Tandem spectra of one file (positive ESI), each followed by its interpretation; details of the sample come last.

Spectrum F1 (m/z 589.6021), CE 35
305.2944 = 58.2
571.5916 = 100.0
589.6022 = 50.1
Tentative composition C39H77N2O+. Elutes at 415 s.

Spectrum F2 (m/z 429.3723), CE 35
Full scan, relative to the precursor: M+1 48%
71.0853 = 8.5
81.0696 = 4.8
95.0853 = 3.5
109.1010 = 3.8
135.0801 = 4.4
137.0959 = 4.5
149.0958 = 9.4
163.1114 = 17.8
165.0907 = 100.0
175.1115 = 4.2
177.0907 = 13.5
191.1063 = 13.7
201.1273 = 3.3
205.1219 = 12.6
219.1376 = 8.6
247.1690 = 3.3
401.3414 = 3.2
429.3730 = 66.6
Composition C29H49O2+; not identified further. Class: Prenol lipids. Elutes at 415 s.

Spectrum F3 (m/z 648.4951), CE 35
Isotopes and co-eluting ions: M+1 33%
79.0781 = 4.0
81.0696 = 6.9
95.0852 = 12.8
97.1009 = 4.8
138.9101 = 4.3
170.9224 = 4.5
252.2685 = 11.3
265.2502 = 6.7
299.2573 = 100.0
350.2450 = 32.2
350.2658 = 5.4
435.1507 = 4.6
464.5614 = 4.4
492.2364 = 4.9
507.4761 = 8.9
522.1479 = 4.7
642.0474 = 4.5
Likely formula C35H70NO7P ([M+H]+, ion C35H71NO7P+). Class: Glycerophospholipids. Elutes at 417 s.

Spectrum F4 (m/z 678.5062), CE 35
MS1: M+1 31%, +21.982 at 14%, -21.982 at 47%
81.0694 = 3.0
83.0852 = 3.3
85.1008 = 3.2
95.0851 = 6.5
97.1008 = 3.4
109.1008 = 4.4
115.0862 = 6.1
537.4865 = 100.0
PE 31:0, C36H72NO8P, [M+H]+; phosphatidylethanolamine by its class-specific fragments. Sum composition; the individual chains are not resolved. Elutes at 421 s.

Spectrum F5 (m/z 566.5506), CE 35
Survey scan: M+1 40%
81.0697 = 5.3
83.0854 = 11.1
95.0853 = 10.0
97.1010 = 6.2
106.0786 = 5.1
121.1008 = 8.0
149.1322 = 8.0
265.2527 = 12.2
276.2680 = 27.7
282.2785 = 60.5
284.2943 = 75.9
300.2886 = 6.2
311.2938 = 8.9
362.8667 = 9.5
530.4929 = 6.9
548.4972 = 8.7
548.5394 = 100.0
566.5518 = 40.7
Likely formula C36H71NO3 ([M+H]+, ion C36H72NO3+). Elutes at 423 s.
Possible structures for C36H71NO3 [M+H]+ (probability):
- 0.30 N-stearoyl-3-ketodihydrosphingosine, CCCCCCCCCCCCCCCCCC(=O)NC(CO)C(=O)CCCCCCCCCCCCCCC
- 0.70 none of these

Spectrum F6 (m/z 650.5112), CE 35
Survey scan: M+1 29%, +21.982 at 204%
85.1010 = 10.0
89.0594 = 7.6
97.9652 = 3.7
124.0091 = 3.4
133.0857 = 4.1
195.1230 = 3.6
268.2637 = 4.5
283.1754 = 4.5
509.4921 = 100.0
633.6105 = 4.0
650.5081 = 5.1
Composition C35H73NO7P+; not identified further. Class: Glycerophospholipids. Elutes at 423 s.

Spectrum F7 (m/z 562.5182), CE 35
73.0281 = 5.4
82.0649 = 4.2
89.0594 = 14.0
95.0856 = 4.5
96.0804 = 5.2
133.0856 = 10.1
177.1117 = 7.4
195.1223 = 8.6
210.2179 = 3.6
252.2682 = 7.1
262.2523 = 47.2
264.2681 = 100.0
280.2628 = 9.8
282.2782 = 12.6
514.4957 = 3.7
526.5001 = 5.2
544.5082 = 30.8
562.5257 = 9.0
Likely formula C36H67NO3 ([M+H]+, ion C36H68NO3+). Elutes at 427 s.

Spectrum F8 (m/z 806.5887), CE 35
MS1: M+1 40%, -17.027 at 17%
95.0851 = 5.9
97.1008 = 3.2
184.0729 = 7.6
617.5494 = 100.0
phosphatidylglycerol (or its isomer BMP); PG 37:2; C43H81O10P; [M+NH4]+. Elutes at 428 s.

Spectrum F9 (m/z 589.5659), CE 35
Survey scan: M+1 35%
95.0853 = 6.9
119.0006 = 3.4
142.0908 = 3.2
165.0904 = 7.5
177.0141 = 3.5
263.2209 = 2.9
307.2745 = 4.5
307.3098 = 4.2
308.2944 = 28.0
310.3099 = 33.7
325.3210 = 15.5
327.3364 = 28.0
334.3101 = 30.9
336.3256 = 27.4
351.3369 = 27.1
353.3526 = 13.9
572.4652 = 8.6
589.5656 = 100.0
Likely formula C38H72N2O2 ([M+H]+, ion C38H73N2O2+). Class: Fatty Acyls. Elutes at 430 s.
Possible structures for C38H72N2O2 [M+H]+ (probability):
- 0.19 CCCCCC=CCC=CCCCCCCCC(=O)NCCCCNC(=O)CCCCCCCCCCCCCCC (in silico)
- 0.81 none of these

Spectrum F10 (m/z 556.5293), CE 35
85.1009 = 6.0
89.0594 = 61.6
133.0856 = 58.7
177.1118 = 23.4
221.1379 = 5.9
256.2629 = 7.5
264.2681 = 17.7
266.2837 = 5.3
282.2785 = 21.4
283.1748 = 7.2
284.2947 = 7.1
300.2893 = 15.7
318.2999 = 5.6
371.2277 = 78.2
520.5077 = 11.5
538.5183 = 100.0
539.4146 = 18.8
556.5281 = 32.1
Likely formula C34H69NO4 ([M+H]+, ion C34H70NO4+). Elutes at 430 s.

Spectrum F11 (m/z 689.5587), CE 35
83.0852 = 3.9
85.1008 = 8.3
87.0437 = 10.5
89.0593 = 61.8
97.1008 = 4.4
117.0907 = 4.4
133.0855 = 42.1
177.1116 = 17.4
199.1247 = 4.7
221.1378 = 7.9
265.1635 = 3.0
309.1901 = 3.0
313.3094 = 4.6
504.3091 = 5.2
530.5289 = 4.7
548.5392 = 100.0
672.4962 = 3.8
Likely formula C38H77N2O6P ([M+H]+, ion C38H78N2O6P+). Class: Organic phosphoric acids and derivatives. Elutes at 431 s.

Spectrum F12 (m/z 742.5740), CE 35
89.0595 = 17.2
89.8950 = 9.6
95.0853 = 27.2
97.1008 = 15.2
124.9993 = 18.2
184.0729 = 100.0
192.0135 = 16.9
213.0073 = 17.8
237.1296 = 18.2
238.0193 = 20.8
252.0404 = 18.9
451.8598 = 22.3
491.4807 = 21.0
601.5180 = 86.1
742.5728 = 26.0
Lipid: PC O-34:3 (C42H80NO7P, [M+H]+). Elutes at 432 s.

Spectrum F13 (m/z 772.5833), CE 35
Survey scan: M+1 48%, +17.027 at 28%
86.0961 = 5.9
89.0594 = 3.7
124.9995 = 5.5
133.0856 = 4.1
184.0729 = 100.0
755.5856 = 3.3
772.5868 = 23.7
Composition C43H83NO8P+; not identified further. Class: Glycerophospholipids. Elutes at 432 s.

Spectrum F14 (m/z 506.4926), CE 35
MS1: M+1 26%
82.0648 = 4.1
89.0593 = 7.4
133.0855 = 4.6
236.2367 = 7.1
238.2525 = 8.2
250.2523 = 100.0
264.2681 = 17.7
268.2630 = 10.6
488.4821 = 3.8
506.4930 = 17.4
Composition C33H64NO2+; not identified further. Class: Sphingolipids. Elutes at 437 s.

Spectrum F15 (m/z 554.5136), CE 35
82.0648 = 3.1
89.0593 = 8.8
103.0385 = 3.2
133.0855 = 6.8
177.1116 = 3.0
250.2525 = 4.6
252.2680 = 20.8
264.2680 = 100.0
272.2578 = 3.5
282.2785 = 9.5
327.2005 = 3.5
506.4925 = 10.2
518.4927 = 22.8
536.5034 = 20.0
Likely formula C34H67NO4 ([M+H]+, ion C34H68NO4+). Elutes at 437 s.

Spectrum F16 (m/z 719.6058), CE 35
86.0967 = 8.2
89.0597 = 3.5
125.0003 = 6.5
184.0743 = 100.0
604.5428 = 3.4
Level 3: SM 35:0;O2 | C40H83N2O6P | [M+H]+. Elutes at 439 s.

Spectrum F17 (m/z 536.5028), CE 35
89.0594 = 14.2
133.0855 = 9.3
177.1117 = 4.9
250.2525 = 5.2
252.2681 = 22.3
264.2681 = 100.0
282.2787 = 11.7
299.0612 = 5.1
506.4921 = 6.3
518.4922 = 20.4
Composition C34H66NO3+; not identified further. Class: Sphingolipids. Elutes at 440 s.

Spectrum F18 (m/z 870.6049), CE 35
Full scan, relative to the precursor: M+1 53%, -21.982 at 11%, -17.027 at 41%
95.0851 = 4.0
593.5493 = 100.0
PI 35:0, C44H85O13P, [M+NH4]+; phosphatidylinositol by its class-specific fragments. Sum composition; the individual chains are not resolved. Elutes at 440 s.

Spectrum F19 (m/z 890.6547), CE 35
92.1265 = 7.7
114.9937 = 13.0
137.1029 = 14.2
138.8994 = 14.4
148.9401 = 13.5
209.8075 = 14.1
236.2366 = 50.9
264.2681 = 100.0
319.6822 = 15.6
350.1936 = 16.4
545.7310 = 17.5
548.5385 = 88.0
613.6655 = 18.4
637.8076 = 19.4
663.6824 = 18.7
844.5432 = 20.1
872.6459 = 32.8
[M+H]+ of Hex2Cer 36:1;O2, C48H91NO13. Elutes at 443 s.

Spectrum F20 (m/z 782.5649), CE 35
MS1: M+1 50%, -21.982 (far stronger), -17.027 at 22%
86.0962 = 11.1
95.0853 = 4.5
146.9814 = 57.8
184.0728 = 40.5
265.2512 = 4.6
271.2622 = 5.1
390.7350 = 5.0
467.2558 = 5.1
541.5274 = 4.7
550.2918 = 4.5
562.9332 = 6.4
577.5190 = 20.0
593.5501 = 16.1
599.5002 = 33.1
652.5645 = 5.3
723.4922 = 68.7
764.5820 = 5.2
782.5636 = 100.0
[M+Na]+ of PC 34:1, C42H82NO8P. Elutes at 444 s.

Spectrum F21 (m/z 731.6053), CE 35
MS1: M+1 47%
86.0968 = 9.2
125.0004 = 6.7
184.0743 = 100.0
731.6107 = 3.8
Composition C41H84N2O6P+; not identified further. Elutes at 445 s.

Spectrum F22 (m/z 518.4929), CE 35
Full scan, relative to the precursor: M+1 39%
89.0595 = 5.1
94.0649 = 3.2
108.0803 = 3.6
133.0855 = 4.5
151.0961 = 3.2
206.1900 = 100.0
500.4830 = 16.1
Composition C34H64NO2+; not identified further. Class: Fatty Acyls. Elutes at 445 s.

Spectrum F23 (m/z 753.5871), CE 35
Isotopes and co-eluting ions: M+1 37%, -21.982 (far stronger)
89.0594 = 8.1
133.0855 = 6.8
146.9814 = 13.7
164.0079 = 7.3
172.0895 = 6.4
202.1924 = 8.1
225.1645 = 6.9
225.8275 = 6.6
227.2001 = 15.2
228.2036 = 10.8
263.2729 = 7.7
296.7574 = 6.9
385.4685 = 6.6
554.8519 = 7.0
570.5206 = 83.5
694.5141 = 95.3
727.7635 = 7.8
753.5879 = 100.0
[M+Na]+ of SM 36:1;O2, C41H83N2O6P. Elutes at 446 s.

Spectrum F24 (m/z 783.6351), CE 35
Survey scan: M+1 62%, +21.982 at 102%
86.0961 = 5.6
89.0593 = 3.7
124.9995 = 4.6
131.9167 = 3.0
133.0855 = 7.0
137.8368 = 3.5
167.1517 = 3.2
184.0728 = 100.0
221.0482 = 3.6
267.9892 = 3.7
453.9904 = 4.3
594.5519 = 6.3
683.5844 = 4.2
Fragments are those of a sphingomyelin. Mass fits SM 40:3;O2, C45H87N2O6P, as [M+H]+. Elutes at 454 s.

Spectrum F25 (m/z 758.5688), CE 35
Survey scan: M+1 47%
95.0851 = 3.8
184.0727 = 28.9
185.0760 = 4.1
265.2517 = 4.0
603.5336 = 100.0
Composition C42H81NO8P+; not identified further. Class: Glycerophospholipids. Elutes at 458 s.

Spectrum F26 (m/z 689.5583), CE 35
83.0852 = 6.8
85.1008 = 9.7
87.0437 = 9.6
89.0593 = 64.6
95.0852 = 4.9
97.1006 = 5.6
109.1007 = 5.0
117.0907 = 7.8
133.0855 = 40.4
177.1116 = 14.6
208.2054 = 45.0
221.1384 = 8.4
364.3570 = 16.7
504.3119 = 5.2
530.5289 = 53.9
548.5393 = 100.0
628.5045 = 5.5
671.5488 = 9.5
Likely formula C38H77N2O6P ([M+H]+, ion C38H78N2O6P+). Class: Organic phosphoric acids and derivatives. Elutes at 462 s.

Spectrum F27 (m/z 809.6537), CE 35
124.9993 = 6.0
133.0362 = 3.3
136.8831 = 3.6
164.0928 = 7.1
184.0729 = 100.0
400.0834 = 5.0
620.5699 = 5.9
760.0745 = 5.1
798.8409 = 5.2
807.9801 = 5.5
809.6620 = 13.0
Likely formula C47H89N2O6P ([M+H]+, ion C47H90N2O6P+). Class: Sphingolipids. Elutes at 463 s.

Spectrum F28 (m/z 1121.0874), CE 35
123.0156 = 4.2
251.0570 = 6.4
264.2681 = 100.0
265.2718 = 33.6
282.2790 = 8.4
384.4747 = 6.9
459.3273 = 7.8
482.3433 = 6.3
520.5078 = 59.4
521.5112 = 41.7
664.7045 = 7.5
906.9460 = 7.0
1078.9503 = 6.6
Not annotated. Elutes at 463 s.

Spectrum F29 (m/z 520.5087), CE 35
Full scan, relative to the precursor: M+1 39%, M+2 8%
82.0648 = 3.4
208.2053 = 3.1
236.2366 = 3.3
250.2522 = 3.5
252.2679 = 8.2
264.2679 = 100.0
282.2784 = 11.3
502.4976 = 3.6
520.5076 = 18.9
Composition C34H66NO2+; not identified further. Class: Sphingolipids. Elutes at 466 s.

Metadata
Organism or sample type: Homo sapiens
Mass spectrometer: Obitrap ID-X Tribrid
Study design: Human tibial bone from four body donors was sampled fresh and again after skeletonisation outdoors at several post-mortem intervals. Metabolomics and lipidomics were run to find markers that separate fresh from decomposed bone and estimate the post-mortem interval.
Clinical group: deceased body donor
Decomposition stage: Skeletonised
Method: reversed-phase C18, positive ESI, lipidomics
Material: tibial bone
Time: 219 days post-mortem
Title: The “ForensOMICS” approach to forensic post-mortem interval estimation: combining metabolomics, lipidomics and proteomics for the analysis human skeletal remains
